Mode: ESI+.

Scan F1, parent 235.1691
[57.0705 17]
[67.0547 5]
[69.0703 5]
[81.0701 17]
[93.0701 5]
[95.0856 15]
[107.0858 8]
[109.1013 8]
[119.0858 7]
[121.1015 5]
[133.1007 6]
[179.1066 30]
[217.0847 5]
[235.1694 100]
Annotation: Ion C15H23O2+, likely [M+H]+ of C15H22O2; structure open. (p = 0.95). Observed at 517 s.
Annotated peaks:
57.0705 = C4H9+ loss of C11H14O2
67.0547 = C5H7+ loss of C10H16O2
69.0703 = C5H9+ loss of C10H14O2
81.0701 = C6H9+ loss of C9H14O2
93.0701 = C7H9+ loss of C8H14O2
95.0856 = C7H11+ loss of C8H12O2
107.0858 = C8H11+ loss of C7H12O2
109.1013 = C8H13+ loss of C7H10O2
119.0858 = C9H11+ loss of C6H12O2
133.1007 = C10H13+ loss of C5H10O2
179.1066 = C11H15O2+ loss of C4H8
235.1694 = C15H23O2+ precursor
Possible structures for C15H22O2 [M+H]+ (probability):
0.11 3,5-Ditert-butyl-4-hydroxybenzaldehyde, CC(C)(C)c1cc(C=O)cc(C(C)(C)C)c1O
0.11 3,5-Di-tert-butylsalicylaldehyde, CC(C)(C)c1cc(C=O)c(O)c(C(C)(C)C)c1
0.04 3,5-Di-tert-butylbenzoic acid, CC(C)(C)c1cc(C(=O)O)cc(C(C)(C)C)c1
0.74 none of these

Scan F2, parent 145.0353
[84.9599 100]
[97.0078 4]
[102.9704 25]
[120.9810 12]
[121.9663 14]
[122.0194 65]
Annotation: No confident match or formula. Observed at 499 s.

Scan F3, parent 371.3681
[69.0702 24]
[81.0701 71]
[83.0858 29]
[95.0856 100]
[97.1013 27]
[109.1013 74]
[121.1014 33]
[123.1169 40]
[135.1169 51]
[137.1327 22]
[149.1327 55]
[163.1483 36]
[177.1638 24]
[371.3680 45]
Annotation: Composition C27H47+; not identified further. (p = 1.00). Observed at 458 s.
Annotated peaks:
69.0702 = C5H9+
81.0701 = C6H9+
83.0858 = C6H11+
95.0856 = C7H11+
97.1013 = C7H13+
109.1013 = C8H13+
123.1169 = C9H15+
135.1169 = C10H15+
137.1327 = C10H17+
149.1327 = C11H17+
163.1483 = C12H19+
177.1638 = C13H21+ loss of C14H26
371.3680 = C27H47+ precursor

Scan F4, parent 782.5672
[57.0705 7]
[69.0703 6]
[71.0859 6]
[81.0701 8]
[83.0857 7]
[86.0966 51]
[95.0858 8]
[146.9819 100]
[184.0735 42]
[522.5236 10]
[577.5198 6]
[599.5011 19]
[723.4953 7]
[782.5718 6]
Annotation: Tentative composition C42H82NNaO8P+. (p = 0.64). Observed at 462 s.
Annotated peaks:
57.0705 = C4H9+
69.0703 = C5H9+
71.0859 = C5H11+
81.0701 = C6H9+
83.0857 = C6H11+
86.0966 = C5H12N+
95.0858 = C7H11+
146.9819 = C2H5NaO4P+
522.5236 = C34H68NO2+
723.4953 = C39H73NaO8P+ loss of C3H9N
782.5718 = C42H82NNaO8P+ precursor

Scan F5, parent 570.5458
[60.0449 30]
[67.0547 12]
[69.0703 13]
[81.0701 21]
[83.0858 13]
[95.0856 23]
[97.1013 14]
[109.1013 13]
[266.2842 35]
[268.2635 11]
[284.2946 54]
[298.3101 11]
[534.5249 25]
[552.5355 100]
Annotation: Ion C35H72NO4+, likely [M+H]+ of C35H71NO4; structure open. (p = 0.99). Observed at 456 s.
Annotated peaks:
60.0449 = C2H6NO+
67.0547 = C5H7+
69.0703 = C5H9+
81.0701 = C6H9+
83.0858 = C6H11+
95.0856 = C7H11+
97.1013 = C7H13+
109.1013 = C8H13+
266.2842 = C18H36N+
268.2635 = C17H34NO+
284.2946 = C18H38NO+
298.3101 = C19H40NO+
534.5249 = C35H68NO2+ loss of 2 H2O
552.5355 = C35H70NO3+ loss of H2O

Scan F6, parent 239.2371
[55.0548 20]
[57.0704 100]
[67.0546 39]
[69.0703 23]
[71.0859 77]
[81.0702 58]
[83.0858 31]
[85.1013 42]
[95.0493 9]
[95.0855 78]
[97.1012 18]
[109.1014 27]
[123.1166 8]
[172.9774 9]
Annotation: Composition C16H31O+; not identified further. Class: Fatty Acyls. (p = 1.00). Observed at 526 s.
Annotated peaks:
55.0548 = C4H7+ loss of C12H24O
57.0704 = C4H9+ loss of C12H22O
67.0546 = C5H7+ loss of C11H24O
69.0703 = C5H9+ loss of C11H22O
71.0859 = C5H11+ loss of C11H20O
81.0702 = C6H9+ loss of C10H22O
83.0858 = C6H11+ loss of C10H20O
85.1013 = C6H13+ loss of C10H18O
95.0855 = C7H11+ loss of C9H20O
97.1012 = C7H13+ loss of C9H18O
109.1014 = C8H13+ loss of C8H18O
123.1166 = C9H15+ loss of C7H16O

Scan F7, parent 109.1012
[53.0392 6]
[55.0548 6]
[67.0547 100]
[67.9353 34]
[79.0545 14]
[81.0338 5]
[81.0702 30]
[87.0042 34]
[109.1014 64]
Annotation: Composition C8H13+; not identified further. (p = 0.98). Observed at 514 s.
Annotated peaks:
53.0392 = C4H5+ loss of C4H8
55.0548 = C4H7+ loss of C4H6
67.0547 = C5H7+ loss of C3H6
79.0545 = C6H7+ loss of C2H6
81.0702 = C6H9+ loss of C2H4
109.1014 = C8H13+ precursor
Possible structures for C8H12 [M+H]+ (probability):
0.06 4-Vinylcyclohexene, C=CC1CC=CCC1
0.04 1,3-Octadiene, C1=CCCCCC=C1
0.90 none of these

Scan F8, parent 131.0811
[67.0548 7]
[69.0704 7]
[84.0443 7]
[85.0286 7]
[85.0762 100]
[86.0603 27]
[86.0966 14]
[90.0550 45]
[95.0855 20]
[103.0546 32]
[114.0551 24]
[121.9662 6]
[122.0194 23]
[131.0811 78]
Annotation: Composition C5H11N2O2+; not identified further. Class: Carboxylic acids and derivatives. (p = 0.96). Observed at 520 s.
Annotated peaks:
84.0443 = C4H6NO+ loss of CH5NO
85.0286 = C4H5O2+ loss of CH6N2
85.0762 = C4H9N2+ loss of CH2O2
86.0603 = C4H8NO+ loss of CH3NO
90.0550 = C3H8NO2+ loss of C2H3N
114.0551 = C5H8NO2+ loss of NH3
131.0811 = C5H11N2O2+ precursor

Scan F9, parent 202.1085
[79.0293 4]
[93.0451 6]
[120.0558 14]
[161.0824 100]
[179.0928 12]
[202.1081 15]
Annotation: Composition C10H12N5+; not identified further. (p = 1.00). Observed at 454 s.
Annotated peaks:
93.0451 = C5H5N2+ loss of C5H7N3
120.0558 = C6H6N3+ loss of C4H6N2
161.0824 = C8H9N4+ loss of C2H3N
202.1081 = C10H12N5+ precursor

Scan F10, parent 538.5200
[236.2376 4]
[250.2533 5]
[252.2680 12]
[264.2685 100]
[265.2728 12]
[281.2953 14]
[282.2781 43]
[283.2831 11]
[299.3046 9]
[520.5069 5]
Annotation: Level 3: Cer 18:1;O2/16:0 | C34H67NO3 | [M+H]+. Observed at 460 s.
Annotated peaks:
236.2376 = C16H30N+
250.2533 = C17H32N+
252.2680 = C17H34N+
264.2685 = C18H34N+
282.2781 = C18H36NO+
520.5069 = C34H66NO2+ loss of H2O

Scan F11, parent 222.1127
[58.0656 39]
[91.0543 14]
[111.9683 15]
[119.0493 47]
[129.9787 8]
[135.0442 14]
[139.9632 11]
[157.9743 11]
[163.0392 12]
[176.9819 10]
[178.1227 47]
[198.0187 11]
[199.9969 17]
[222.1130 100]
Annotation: Composition C12H16NO3+; not identified further. (p = 1.00). Observed at 480 s.
Annotated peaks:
58.0656 = C3H8N+ loss of C9H8O3
91.0543 = C7H7+ loss of C5H9NO3
119.0493 = C8H7O+ loss of C4H9NO2
135.0442 = C8H7O2+ loss of C4H9NO
163.0392 = C9H7O3+ loss of C3H9N
178.1227 = C11H16NO+ loss of CO2
222.1130 = C12H16NO3+ precursor
Possible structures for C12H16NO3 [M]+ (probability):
0.10 C[N+](C)(C)CC(=O)c1ccc(C(=O)O)cc1 (in silico)
0.10 C[N+](C)(C)C(C(=O)O)C(=O)c1ccccc1 (in silico)
0.80 none of these

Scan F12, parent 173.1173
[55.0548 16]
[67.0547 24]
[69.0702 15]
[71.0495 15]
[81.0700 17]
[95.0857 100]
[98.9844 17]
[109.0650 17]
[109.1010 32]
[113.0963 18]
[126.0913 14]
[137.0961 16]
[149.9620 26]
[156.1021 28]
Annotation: Ion C9H17O3+, likely [M+H]+ of C9H16O3; structure open. (p = 0.91). Observed at 514 s.
Annotated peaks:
55.0548 = C4H7+ loss of C5H10O3
67.0547 = C5H7+ loss of C4H10O3
69.0702 = C5H9+ loss of C4H8O3
71.0495 = C4H7O+ loss of C5H10O2
81.0700 = C6H9+ loss of C3H8O3
95.0857 = C7H11+ loss of C2H6O3
109.0650 = C7H9O+ loss of C2H8O2
109.1010 = C8H13+ loss of CH2O2 + H2O
113.0963 = C7H13O+ loss of C2H4O2
137.0961 = C9H13O+ loss of 2 H2O

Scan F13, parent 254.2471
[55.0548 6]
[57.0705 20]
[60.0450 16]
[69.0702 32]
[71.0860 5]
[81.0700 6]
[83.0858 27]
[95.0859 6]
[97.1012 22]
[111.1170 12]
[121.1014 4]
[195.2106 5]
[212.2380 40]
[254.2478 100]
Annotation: Ion C16H32NO+, likely [M+H]+ of C16H31NO; structure open. (p = 0.79). Observed at 453 s.
Annotated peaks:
55.0548 = C4H7+ loss of C12H25NO
57.0705 = C4H9+ loss of C12H23NO
60.0450 = C2H6NO+ loss of C14H26
69.0702 = C5H9+ loss of C11H23NO
71.0860 = C5H11+ loss of C11H21NO
81.0700 = C6H9+ loss of C10H23NO
83.0858 = C6H11+ loss of C10H21NO
95.0859 = C7H11+ loss of C9H21NO
97.1012 = C7H13+ loss of C9H19NO
111.1170 = C8H15+ loss of C8H17NO
195.2106 = C14H27+ loss of C2H5NO
212.2380 = C14H30N+ loss of C2H2O
254.2478 = C16H32NO+ precursor

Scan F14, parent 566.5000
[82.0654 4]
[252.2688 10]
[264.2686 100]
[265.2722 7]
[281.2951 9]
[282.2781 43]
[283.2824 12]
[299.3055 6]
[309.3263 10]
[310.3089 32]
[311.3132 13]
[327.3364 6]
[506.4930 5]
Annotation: No annotation. Observed at 448 s.

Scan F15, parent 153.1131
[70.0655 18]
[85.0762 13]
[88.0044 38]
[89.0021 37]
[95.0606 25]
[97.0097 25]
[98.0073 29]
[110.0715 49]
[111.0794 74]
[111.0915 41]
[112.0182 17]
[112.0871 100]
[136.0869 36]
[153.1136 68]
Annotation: Composition C7H13N4+; not identified further. (p = 1.00). Observed at 457 s.
Annotated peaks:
70.0655 = C4H8N+ loss of C3H5N3
85.0762 = C4H9N2+ loss of C3H4N2
95.0606 = C5H7N2+ loss of C2H6N2
110.0715 = C5H8N3+ loss of C2H5N
111.0915 = C6H11N2+ loss of CH2N2
112.0871 = C5H10N3+ loss of C2H3N
136.0869 = C7H10N3+ loss of NH3
153.1136 = C7H13N4+ precursor

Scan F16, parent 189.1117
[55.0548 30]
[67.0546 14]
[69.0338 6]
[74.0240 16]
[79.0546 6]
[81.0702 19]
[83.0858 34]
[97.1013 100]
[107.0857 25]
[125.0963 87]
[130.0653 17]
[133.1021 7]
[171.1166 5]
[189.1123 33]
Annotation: Ion C9H17O4+, likely [M+H]+ of C9H16O4; structure open. Class: Fatty Acyls. (p = 0.95). Observed at 512 s.
Annotated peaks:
55.0548 = C4H7+ loss of C5H10O4
67.0546 = C5H7+ loss of C4H10O4
69.0338 = C4H5O+ loss of C5H12O3
79.0546 = C6H7+ loss of C3H10O4
81.0702 = C6H9+ loss of C3H8O4
83.0858 = C6H11+ loss of C3H6O4
97.1013 = C7H13+ loss of C2H4O4
107.0857 = C8H11+ loss of CH6O4
125.0963 = C8H13O+ loss of CH2O2 + H2O
189.1123 = C9H17O4+ precursor
Possible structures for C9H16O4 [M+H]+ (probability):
0.25 Azelaic acid, O=C(O)CCCCCCCC(=O)O
0.03 3-ethylheptanedioic acid, CCC(CCCC(=O)O)CC(=O)O
0.03 3,4-dimethylheptanedioic acid, CC(CCC(=O)O)C(C)CC(=O)O
0.69 none of these

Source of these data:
Organism or sample type: Homo sapiens
MS platform: Q Exactive
Sample metadata: extract: ethanol-water (9:1); clinical group: healthy; method: C18 positive ESI, Q Exactive; material: feces
Dataset: Amerindians UrbanizationGradient
